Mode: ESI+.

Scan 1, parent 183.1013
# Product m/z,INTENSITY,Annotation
183.1014,999,precursor
111.0439,126,C6H7O2+ (loss of C4H8O)
123.0439,123,C7H7O2+ (loss of C3H8O)
165.0908,118,C10H13O2+ (loss of H2O)
125.0596,40,C7H9O2+ (loss of C3H6O)
123.0802,37,C8H11O+ (loss of C2H4O2)
55.0545,36,C4H7+ (loss of C6H8O3)
139.0752,33,C8H11O2+ (loss of C2H4O)
119.0854,29,C9H11+ (loss of CH2O2 + H2O)
95.0854,27,C7H11+ (loss of C3H4O3)
137.0960,27,C9H13O+ (loss of CH2O2)
95.0490,26,C6H7O+ (loss of C4H8O2)
93.0698,25,C7H9+ (loss of C3H6O3)
83.0490,24,C5H7O+ (loss of C5H8O2)
67.0543,19,C5H7+ (loss of C5H8O3)
93.0334,19,C6H5O+ (loss of C4H10O2)
147.0803,19,C10H11O+ (loss of 2 H2O)
109.1011,16,C8H13+ (loss of C2H2O3)
167.0701,16,C9H11O3+ (loss of CH4)
97.0647,16,C6H9O+ (loss of C4H6O2)
109.0283,11,C6H5O2+ (loss of C4H10O)
81.0698,9,C6H9+ (loss of C4H6O3)
ID: C10H15O3+; most likely C10H14O3 as [M+H]+. No structure assigned. Retention time: 6.9 min.

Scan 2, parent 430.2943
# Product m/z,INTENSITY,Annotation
214.1071,999,C10H16NO4+
412.2839,749,C26H38NO3+ (loss of H2O)
170.1173,280,C9H16NO2+
182.1174,242,C10H16NO2+
394.2733,165,C26H36NO2+ (loss of 2 H2O)
413.2880,145,
271.2054,137,
161.1322,131,C12H17+
430.2967,123,precursor
358.2371,116,C22H32NO3+ (loss of C4H8O)
340.2263,110,C22H30NO2+ (loss of C4H10O2)
196.0964,70,C10H14NO3+
163.1478,65,C12H19+
316.2267,65,C20H30NO2+ (loss of C6H10O2)
196.1331,61,C11H18NO2+
215.1105,61,
225.1635,56,C17H21+
285.1844,54,C19H25O2+ (loss of C7H15NO2)
388.2841,53,C24H38NO3+ (loss of C2H2O)
213.1634,52,C16H21+
105.0698,48,C8H9+
95.0490,47,
ID: C26H39NO4, [M+H]+, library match (level 2). SMILES CCC(C)c1c(O)c(C(=O)C2C3C(C)CC(C)CC3C=CC2C2(C)OC2C)c(O)n1C Stereochemistry is not determined. Retention time: 6.9 min.

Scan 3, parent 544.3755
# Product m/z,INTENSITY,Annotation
184.0731,999,C5H15NO4P+
544.3758,271,precursor
86.0963,194,C5H12N+
104.1069,117,C5H14NO+
124.9997,89,C2H6O4P+
60.0810,47,C3H10N+
185.0767,24,
ID: Composition C29H55NO6P+; not identified further. Retention time: 6.9 min.
Candidates for C29H55NO6P [M]+, with the chance of each: 0.11 CC1CC=CCCC=CCCCCCCCCCCCCC(OP(=O)(O)OCC[N+](C)(C)C)CC(=O)O1 | 0.89 other

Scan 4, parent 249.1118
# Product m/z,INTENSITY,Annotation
95.0490,999,C6H7O+ (loss of C8H10O3)
67.0543,314,C5H7+ (loss of C9H10O4)
181.0493,289,C9H9O4+ (loss of C5H8)
249.1118,137,precursor
181.0852,83,C10H13O3+ (loss of C4H4O)
207.0649,78,C11H11O4+ (loss of C3H6)
96.0523,33,
203.1064,26,
189.0907,23,
231.1015,23,
57.0337,19,
65.0387,18,
191.0701,16,
153.0544,14,
182.0528,14,
167.0704,13,
198.0477,13,
221.1165,11,
207.1000,11,
193.0491,11,
135.0440,11,
175.1117,10,
ID: Composition C14H17O4+; not identified further. Retention time: 6.9 min.

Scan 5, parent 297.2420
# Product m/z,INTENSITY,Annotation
169.1221,999,C10H17O2+ (loss of C8H16O)
81.0698,576,C6H9+
95.0854,537,C7H11+
279.2314,448,C18H31O2+ (loss of H2O)
109.1011,420,C8H13+ (loss of C10H20O3)
67.0543,369,C5H7+
57.0701,294,C4H9+
123.1167,257,C9H15+ (loss of C9H18O3)
99.0803,216,C6H11O+ (loss of C12H22O2)
71.0855,204,C5H11+
127.1116,173,C8H15O+ (loss of C10H18O2)
147.1166,134,C11H15+ (loss of C7H18O3)
135.1167,113,C10H15+ (loss of C8H18O3)
153.1272,96,C10H17O+ (loss of C8H16O2)
155.1427,96,C10H19O+ (loss of C8H14O2)
69.0699,91,C5H9+
121.1011,87,C9H13+ (loss of C9H20O3)
83.0854,84,C6H11+
137.1324,82,C10H17+ (loss of C8H16O3)
93.0698,81,C7H9+
107.0854,80,C8H11+ (loss of C10H22O3)
261.2210,80,C18H29O+ (loss of 2 H2O)
ID: Composition C18H33O3+; not identified further. Retention time: 7.0 min.

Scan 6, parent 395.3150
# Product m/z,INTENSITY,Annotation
81.0698,999,C6H9+
95.0854,976,C7H11+
121.1010,798,C9H13+
135.1167,715,C10H15+
67.0543,615,C5H7+
109.1011,571,C8H13+
107.0854,549,C8H11+
93.0698,529,C7H9+
149.1322,394,C11H17+
111.0803,384,C7H11O+
359.2937,357,C24H39O2+ (loss of 2 H2O)
133.1010,337,C10H13+
95.0490,322,C6H7O+
377.3041,313,C24H41O3+ (loss of H2O)
119.0854,307,C9H11+
55.0545,304,C4H7+
69.0699,292,C5H9+
79.0542,279,C6H7+
123.1166,251,C9H15+
395.3175,241,precursor
83.0854,240,C6H11+
147.1166,223,C11H15+
ID: Composition C24H43O4+; not identified further. Retention time: 7.0 min.

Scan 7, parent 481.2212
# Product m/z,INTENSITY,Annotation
95.0490,999,C6H7O+
233.1169,886,C14H17O3+
165.0544,257,C9H9O3+
249.1118,219,C14H17O4+
67.0543,217,C5H7+
231.1013,133,C14H15O3+
181.0492,79,C9H9O4+
234.1203,70,
215.1064,62,C14H15O2+
189.0908,59,C12H13O2+
343.1530,58,C20H23O5+ (loss of C8H10O2)
151.0752,48,C9H11O2+
205.0857,47,C12H13O3+
205.1221,42,C13H17O2+
96.0523,40,
325.1429,39,
207.0650,37,
203.1065,32,
187.1115,30,
481.2202,29,precursor
219.1013,28,
191.0701,28,
ID: Composition C28H33O7+; not identified further. Retention time: 7.0 min.

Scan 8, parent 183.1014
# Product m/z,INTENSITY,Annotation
183.1015,999,precursor
71.0127,141,C3H3O2+ (loss of C7H12O)
111.0439,140,C6H7O2+ (loss of C4H8O)
123.0439,137,C7H7O2+ (loss of C3H8O)
165.0908,125,C10H13O2+ (loss of H2O)
55.0545,67,C4H7+ (loss of C6H8O3)
113.0596,60,C6H9O2+ (loss of C4H6O)
95.0854,57,C7H11+ (loss of C3H4O3)
125.0596,51,C7H9O2+ (loss of C3H6O)
81.0698,44,C6H9+ (loss of C4H6O3)
67.0543,41,C5H7+ (loss of C5H8O3)
139.0752,39,C8H11O2+ (loss of C2H4O)
123.0802,38,C8H11O+ (loss of C2H4O2)
83.0490,35,C5H7O+ (loss of C5H8O2)
119.0854,35,C9H11+ (loss of CH2O2 + H2O)
93.0698,34,C7H9+ (loss of C3H6O3)
99.0439,34,C5H7O2+ (loss of C5H8O)
57.0701,33,C4H9+ (loss of C6H6O3)
95.0490,33,C6H7O+ (loss of C4H8O2)
137.0959,29,C9H13O+ (loss of CH2O2)
167.0701,22,C9H11O3+ (loss of CH4)
127.0752,22,C7H11O2+ (loss of C3H4O)
ID: Composition C10H15O3+; not identified further. Retention time: 7.0 min.

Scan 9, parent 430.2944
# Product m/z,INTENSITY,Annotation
214.1071,999,C10H16NO4+
412.2838,841,C26H38NO3+ (loss of H2O)
170.1173,282,C9H16NO2+
182.1174,262,C10H16NO2+
394.2733,180,C26H36NO2+ (loss of 2 H2O)
413.2872,156,
430.2948,130,precursor
358.2370,117,C22H32NO3+ (loss of C4H8O)
161.1322,114,C12H17+
340.2265,113,C22H30NO2+ (loss of C4H10O2)
196.0964,76,C10H14NO3+
316.2261,74,C20H30NO2+ (loss of C6H10O2)
163.1478,69,C12H19+
215.1105,68,
225.1635,62,C17H21+
196.1331,61,C11H18NO2+
213.1634,59,C16H21+
388.2841,56,C24H38NO3+ (loss of C2H2O)
95.0490,56,
384.2890,51,C25H38NO2+ (loss of CH2O2)
381.1173,48,
217.1947,44,C16H25+
ID: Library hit: c1(C(=O)C2C3C(C)CC(C)CC3C=CC2C2(C)OC2C)c(O)c(C(C)CC)n(C)c1O; C26H39NO4; [M+H]+. Retention time: 7.1 min.

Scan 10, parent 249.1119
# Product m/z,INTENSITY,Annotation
95.0490,999,C6H7O+ (loss of C8H10O3)
67.0543,303,C5H7+ (loss of C9H10O4)
181.0494,279,C9H9O4+ (loss of C5H8)
249.1119,150,precursor
181.0853,91,C10H13O3+ (loss of C4H4O)
207.0650,83,C11H11O4+ (loss of C3H6)
96.0523,35,
203.1064,26,
189.0909,23,
231.1013,22,
57.0337,18,
65.0387,17,
182.0527,16,
167.0703,16,
191.0700,16,
198.0479,15,
207.0996,14,
153.0544,13,
83.0127,11,
185.0959,11,
135.0441,11,
ID: Composition C14H17O4+; not identified further. Possibly formed in the source. Retention time: 7.1 min.

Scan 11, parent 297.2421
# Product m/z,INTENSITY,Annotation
121.1011,999,C9H13+ (loss of C9H20O3)
233.2261,984,C17H29+ (loss of CH2O2 + H2O)
183.1378,958,C11H19O2+ (loss of C7H14O)
95.0854,878,C7H11+
135.1167,844,C10H15+ (loss of C8H18O3)
81.0698,833,C6H9+
83.0854,654,C6H11+
107.0854,621,C8H11+ (loss of C10H22O3)
279.2315,614,C18H31O2+ (loss of H2O)
93.0698,543,C7H9+
69.0699,541,C5H9+
67.0543,480,C5H7+
109.1011,464,C8H13+ (loss of C10H20O3)
261.2211,412,C18H29O+ (loss of 2 H2O)
149.1323,360,C11H17+ (loss of C7H16O3)
167.1428,340,C11H19O+ (loss of C7H14O2)
243.2105,316,C18H27+ (loss of 3 H2O)
153.1272,315,C10H17O+ (loss of C8H16O2)
97.1011,299,C7H13+
79.0542,261,C6H7+
137.1324,256,C10H17+ (loss of C8H16O3)
123.1167,234,C9H15+ (loss of C9H18O3)
ID: Composition C18H33O3+; not identified further. Retention time: 7.1 min.

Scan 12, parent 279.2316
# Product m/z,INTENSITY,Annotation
81.0699,999,C6H9+ (loss of C12H22O2)
95.0854,943,C7H11+ (loss of C11H20O2)
67.0543,641,C5H7+
279.2313,625,precursor
121.1011,579,C9H13+ (loss of C9H18O2)
135.1167,511,C10H15+ (loss of C8H16O2)
109.1011,499,C8H13+ (loss of C10H18O2)
69.0699,452,C5H9+
93.0698,449,C7H9+ (loss of C11H22O2)
107.0854,433,C8H11+ (loss of C10H20O2)
83.0854,423,C6H11+ (loss of C12H20O2)
233.2261,330,C17H29+ (loss of CH2O2)
153.1272,299,C10H17O+ (loss of C8H14O)
261.2212,276,C18H29O+ (loss of H2O)
123.1167,261,C9H15+ (loss of C9H16O2)
149.1323,225,C11H17+ (loss of C7H14O2)
57.0701,199,C4H9+
79.0542,197,C6H7+
137.1324,185,C10H17+ (loss of C8H14O2)
243.2105,175,C18H27+ (loss of 2 H2O)
149.0233,173,
97.1011,169,C7H13+ (loss of C11H18O2)
ID: Composition C18H31O2+; not identified further. Retention time: 7.2 min.

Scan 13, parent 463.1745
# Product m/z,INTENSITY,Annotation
445.1637,999,C27H25O6+ (loss of H2O)
377.1013,863,C22H17O6+ (loss of C5H10O)
309.0389,678,C17H9O6+ (loss of C10H18O)
327.0495,463,C17H11O7+ (loss of C10H16)
395.1118,421,C22H19O7+ (loss of C5H8)
463.1723,188,precursor
446.1668,166,
353.0647,163,C19H13O7+ (loss of C8H14)
403.1152,155,
335.0545,149,C19H11O6+ (loss of C8H16O)
417.1689,128,C26H25O5+ (loss of CH2O2)
95.0491,118,C6H7O+
378.1045,97,
367.1171,87,C21H19O6+ (loss of C6H8O)
81.0698,64,C6H9+
310.0422,60,
165.0546,58,C9H9O3+
396.1145,52,
349.1065,48,C21H17O5+ (loss of C6H10O2)
67.0543,46,C5H7+
328.0531,42,
353.1028,39,
ID: Best ion formula, uncertain: C27H27O7+. Retention time: 7.2 min.

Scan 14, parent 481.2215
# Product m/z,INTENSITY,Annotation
95.0490,999,C6H7O+
233.1169,831,C14H17O3+
67.0543,238,C5H7+
165.0545,175,C9H9O3+
249.1118,171,C14H17O4+
69.0699,96,C5H9+
231.1013,82,C14H15O3+
234.1204,74,
96.0523,70,
181.0493,70,C9H9O4+
215.1063,69,C14H15O2+
481.2201,35,precursor
151.0753,35,
205.1220,34,
189.0909,32,
179.1065,32,
203.1064,32,
191.0701,32,
193.0858,30,
165.0907,30,
181.0854,29,
207.0647,28,
ID: Composition C28H33O7+; not identified further. Retention time: 7.2 min.

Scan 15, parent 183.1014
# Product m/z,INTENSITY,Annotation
183.1014,999,precursor
123.0439,127,C7H7O2+ (loss of C3H8O)
111.0439,122,C6H7O2+ (loss of C4H8O)
165.0908,117,C10H13O2+ (loss of H2O)
125.0596,40,C7H9O2+ (loss of C3H6O)
55.0545,38,C4H7+ (loss of C6H8O3)
139.0752,37,C8H11O2+ (loss of C2H4O)
123.0802,36,C8H11O+ (loss of C2H4O2)
95.0854,31,C7H11+ (loss of C3H4O3)
119.0853,29,C9H11+ (loss of CH2O2 + H2O)
137.0959,28,C9H13O+ (loss of CH2O2)
83.0490,23,C5H7O+ (loss of C5H8O2)
93.0698,23,C7H9+ (loss of C3H6O3)
95.0491,21,C6H7O+ (loss of C4H8O2)
67.0542,20,C5H7+ (loss of C5H8O3)
147.0802,19,C10H11O+ (loss of 2 H2O)
167.0701,19,C9H11O3+ (loss of CH4)
93.0334,17,C6H5O+ (loss of C4H10O2)
97.0647,15,C6H9O+ (loss of C4H6O2)
109.1011,15,C8H13+ (loss of C2H2O3)
81.0698,13,C6H9+ (loss of C4H6O3)
123.0676,11,
ID: C10H15O3+; most likely C10H14O3 as [M+H]+. No structure assigned. Retention time: 7.2 min.

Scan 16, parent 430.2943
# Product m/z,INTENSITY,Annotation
214.1070,999,C10H16NO4+
412.2837,678,C26H38NO3+ (loss of H2O)
170.1172,292,C9H16NO2+
182.1173,262,C10H16NO2+
394.2732,142,C26H36NO2+ (loss of 2 H2O)
413.2876,128,
161.1322,108,C12H17+
271.2052,104,
340.2263,101,C22H30NO2+ (loss of C4H10O2)
358.2369,93,C22H32NO3+ (loss of C4H8O)
430.2941,81,precursor
196.0963,77,C10H14NO3+
163.1479,65,C12H19+
196.1331,63,C11H18NO2+
215.1105,61,
225.1635,59,C17H21+
316.2263,58,C20H30NO2+ (loss of C6H10O2)
213.1634,52,C16H21+
355.2141,46,
388.2840,46,C24H38NO3+ (loss of C2H2O)
384.2892,45,C25H38NO2+ (loss of CH2O2)
119.0854,43,C9H11+
ID: [M+H]+ of C26H39NO4; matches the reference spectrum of CCC(C)c1c(O)c(C(=O)C2C3C(C)CC(C)CC3C=CC2C2(C)OC2C)c(O)n1C. Retention time: 7.3 min.

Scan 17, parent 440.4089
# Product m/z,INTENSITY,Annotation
440.4088,999,precursor
340.3203,767,C21H42NO2+ (loss of C6H12O)
283.2626,487,C18H35O2+ (loss of C9H19NO)
62.0602,193,C2H8NO+
102.0912,175,C5H12NO+
300.2891,139,C18H38NO2+ (loss of C9H16O)
341.3235,95,
85.0647,84,C5H9O+
123.1166,56,C9H15+
284.2660,55,
84.0807,39,C5H10N+
57.0701,38,C4H9+
81.0698,37,C6H9+
83.0854,24,
95.0490,21,
184.1693,19,
323.1634,18,
384.3458,17,
67.0543,16,
95.0853,13,
301.2921,12,
128.1070,12,
ID: C27H54NO3+; most likely C27H53NO3 as [M+H]+. No structure assigned. Retention time: 7.3 min.
Candidates for C27H53NO3 [M+H]+, with the chance of each: 0.20 CCCCCCCCCCCCCCCC(=O)OCCN1C(C)(C)CC(O)CC1(C)C (in silico) | 0.80 other

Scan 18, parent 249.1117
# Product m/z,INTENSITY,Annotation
95.0490,999,C6H7O+ (loss of C8H10O3)
67.0543,323,C5H7+ (loss of C9H10O4)
181.0493,291,C9H9O4+ (loss of C5H8)
249.1118,132,precursor
181.0852,82,C10H13O3+ (loss of C4H4O)
207.0649,72,C11H11O4+ (loss of C3H6)
96.0523,33,
203.1064,27,
189.0908,20,
57.0337,20,
65.0386,19,
231.1013,19,
198.0480,17,
153.0543,16,
83.0126,15,
191.0699,14,
182.0527,14,
207.1003,13,
167.0705,13,
221.1170,11,
185.0964,10,
175.1115,10,
ID: Composition C14H17O4+; not identified further. Retention time: 7.3 min.

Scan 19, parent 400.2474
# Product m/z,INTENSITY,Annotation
201.1636,999,C15H21+ (loss of C9H13NO4)
400.2472,390,precursor
196.0967,380,C10H14NO3+
145.1010,297,C11H13+
105.0698,224,C8H9+
382.2369,206,C24H32NO3+ (loss of H2O)
107.0854,185,C8H11+
178.0860,173,C10H12NO2+
84.0443,138,C4H6NO+
159.1167,132,C12H15+
95.0491,128,
81.0698,119,C6H9+
188.0553,119,
95.0854,101,C7H11+
202.1669,93,
93.0698,91,C7H9+
119.0855,86,C9H11+
79.0542,86,C6H7+
229.1947,85,
152.0341,85,C7H6NO3+
131.0855,82,C10H11+
109.1011,78,C8H13+
ID: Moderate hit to Altersetin, CC=CC=CC1C=CC2CC(C)CCC2C1(C)C(O)=C1C(=O)C(C(C)O)N=C1O; C24H33NO4 as [M+H]+. The formula is firmer than the structure. Could also be CC=CC=CC1C=CC2CC(C)CCC2C1(C)C(=O)c1c(O)[nH]c(C(C)O)c1O. Belongs to Organoheterocyclic compounds / Pyrrolines. Retention time: 7.3 min.

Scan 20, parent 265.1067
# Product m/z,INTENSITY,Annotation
95.0490,999,C6H7O+ (loss of C8H10O4)
265.1062,893,precursor
247.0961,871,C14H15O4+ (loss of H2O)
168.0779,776,C9H12O3+•
203.1063,440,C13H15O2+ (loss of CH2O3)
139.0388,427,C7H7O3+ (loss of C7H10O2)
197.0442,366,C9H9O5+ (loss of C5H8)
67.0543,352,C5H7+ (loss of C9H10O5)
219.1012,310,C13H15O3+ (loss of CH2O2)
81.0698,258,C6H9+ (loss of C8H8O5)
95.0854,245,C7H11+ (loss of C7H6O5)
179.0335,242,C9H7O4+ (loss of C5H10O)
153.0543,219,C8H9O3+ (loss of C6H8O2)
137.0594,188,C8H9O2+ (loss of C6H8O3)
83.0490,181,C5H7O+ (loss of C9H10O4)
205.0854,158,C12H13O3+ (loss of C2H4O2)
109.1011,150,C8H13+ (loss of C6H4O5)
191.1061,116,C12H15O2+ (loss of C2H2O3)
151.0385,109,C8H7O3+ (loss of C6H10O2)
69.0698,107,C5H9+ (loss of C9H8O5)
207.0652,103,C11H11O4+ (loss of C3H6O)
177.0905,97,C11H13O2+ (loss of C3H4O3)
ID: Composition C14H17O5+; not identified further. Retention time: 7.4 min.

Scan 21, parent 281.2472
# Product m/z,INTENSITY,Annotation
69.0699,999,C5H9+
83.0854,946,C6H11+ (loss of C12H22O2)
95.0854,919,C7H11+ (loss of C11H22O2)
81.0698,892,C6H9+
97.1011,881,C7H13+ (loss of C11H20O2)
109.1010,663,C8H13+ (loss of C10H20O2)
263.2364,528,C18H31O+ (loss of H2O)
245.2259,526,C18H29+ (loss of 2 H2O)
57.0701,513,C4H9+
71.0855,457,C5H11+
67.0542,390,C5H7+
111.1166,368,C8H15+ (loss of C10H18O2)
55.0545,360,C4H7+
133.1010,332,C10H13+ (loss of C8H20O2)
123.1166,323,C9H15+ (loss of C9H18O2)
121.1010,293,C9H13+ (loss of C9H20O2)
147.1165,283,C11H15+ (loss of C7H18O2)
161.1321,263,
107.0853,260,C8H11+ (loss of C10H22O2)
93.0697,240,C7H9+ (loss of C11H24O2)
119.0854,221,C9H11+ (loss of C9H22O2)
85.1011,204,C6H13+ (loss of C12H20O2)
ID: Composition C18H33O2+; not identified further. Class: Fatty Acyls. Retention time: 7.4 min.

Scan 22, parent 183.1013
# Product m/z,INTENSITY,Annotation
183.1013,999,precursor
123.0438,135,C7H7O2+ (loss of C3H8O)
111.0439,128,C6H7O2+ (loss of C4H8O)
165.0907,123,C10H13O2+ (loss of H2O)
125.0596,45,C7H9O2+ (loss of C3H6O)
55.0545,41,C4H7+ (loss of C6H8O3)
139.0752,40,C8H11O2+ (loss of C2H4O)
123.0802,39,C8H11O+ (loss of C2H4O2)
119.0854,31,C9H11+ (loss of CH2O2 + H2O)
137.0959,30,C9H13O+ (loss of CH2O2)
95.0854,30,C7H11+ (loss of C3H4O3)
95.0490,27,C6H7O+ (loss of C4H8O2)
83.0490,26,C5H7O+ (loss of C5H8O2)
93.0698,25,C7H9+ (loss of C3H6O3)
167.0700,22,C9H11O3+ (loss of CH4)
147.0803,21,C10H11O+ (loss of 2 H2O)
67.0543,20,C5H7+ (loss of C5H8O3)
93.0333,19,C6H5O+ (loss of C4H10O2)
109.1010,18,C8H13+ (loss of C2H2O3)
97.0646,17,C6H9O+ (loss of C4H6O2)
142.0494,12,
81.0699,12,C6H9+ (loss of C4H6O3)
ID: C10H15O3+; most likely C10H14O3 as [M+H]+. No structure assigned. Retention time: 7.4 min.

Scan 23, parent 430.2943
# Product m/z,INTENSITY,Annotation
214.1069,999,C10H16NO4+
412.2835,839,C26H38NO3+ (loss of H2O)
170.1172,282,C9H16NO2+
182.1172,256,C10H16NO2+
394.2730,177,C26H36NO2+ (loss of 2 H2O)
413.2870,155,
358.2369,125,C22H32NO3+ (loss of C4H8O)
430.2950,125,precursor
340.2262,109,C22H30NO2+ (loss of C4H10O2)
161.1322,104,C12H17+
196.0963,82,C10H14NO3+
316.2259,70,C20H30NO2+ (loss of C6H10O2)
215.1103,61,
163.1478,59,C12H19+
213.1635,57,C16H21+
388.2838,56,C24H38NO3+ (loss of C2H2O)
196.1329,56,C11H18NO2+
225.1633,54,C17H21+
384.2890,49,C25H38NO2+ (loss of CH2O2)
119.0853,42,C9H11+
355.2130,42,
261.1847,41,C17H25O2+ (loss of C9H15NO2)
ID: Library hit: CCC(C)c1c(O)c(C(=O)C2C3C(C)CC(C)CC3C=CC2C2(C)OC2C)c(O)n1C; C26H39NO4; [M+H]+. No standard was run, so an isomer is possible. Retention time: 7.4 min.

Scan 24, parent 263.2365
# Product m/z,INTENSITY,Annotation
263.2365,999,precursor
95.0854,532,C7H11+ (loss of C11H20O)
81.0698,486,C6H9+ (loss of C12H22O)
245.2260,440,C18H29+ (loss of H2O)
109.1011,358,C8H13+ (loss of C10H18O)
67.0543,289,C5H7+ (loss of C13H24O)
123.1166,198,C9H15+ (loss of C9H16O)
133.1010,170,C10H13+ (loss of C8H18O)
121.1010,152,C9H13+ (loss of C9H18O)
147.1166,132,C11H15+ (loss of C7H16O)
161.1322,127,C12H17+ (loss of C6H14O)
93.0698,124,C7H9+ (loss of C11H22O)
107.0854,124,C8H11+ (loss of C10H20O)
135.1166,117,C10H15+ (loss of C8H16O)
149.1323,106,C11H17+ (loss of C7H14O)
119.0854,104,C9H11+ (loss of C9H20O)
83.0854,98,C6H11+ (loss of C12H20O)
175.1478,97,C13H19+ (loss of C5H12O)
69.0699,92,C5H9+ (loss of C13H22O)
57.0701,90,C4H9+
163.1478,86,C12H19+ (loss of C6H12O)
137.1323,84,C10H17+ (loss of C8H14O)
ID: Composition C18H31O+; not identified further. Retention time: 7.4 min.

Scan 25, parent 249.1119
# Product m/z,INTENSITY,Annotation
95.0490,999,C6H7O+ (loss of C8H10O3)
67.0543,314,C5H7+ (loss of C9H10O4)
181.0493,289,C9H9O4+ (loss of C5H8)
249.1118,161,precursor
181.0852,95,C10H13O3+ (loss of C4H4O)
207.0649,81,C11H11O4+ (loss of C3H6)
96.0523,33,
203.1063,29,
189.0907,26,
231.1013,23,
65.0387,19,
57.0337,19,
153.0545,18,
198.0476,16,
207.1003,15,
191.0700,14,
167.0699,14,
182.0527,13,
83.0126,11,
185.0957,11,
135.0438,11,
193.0492,10,
ID: Composition C14H17O4+; not identified further. Retention time: 7.5 min.

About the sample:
Study organism: Alternaria
Instrument: Q Exactive
Run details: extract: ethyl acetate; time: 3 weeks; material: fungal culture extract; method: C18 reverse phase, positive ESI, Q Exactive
Project: Chemical and Genetic Fungal Diversity
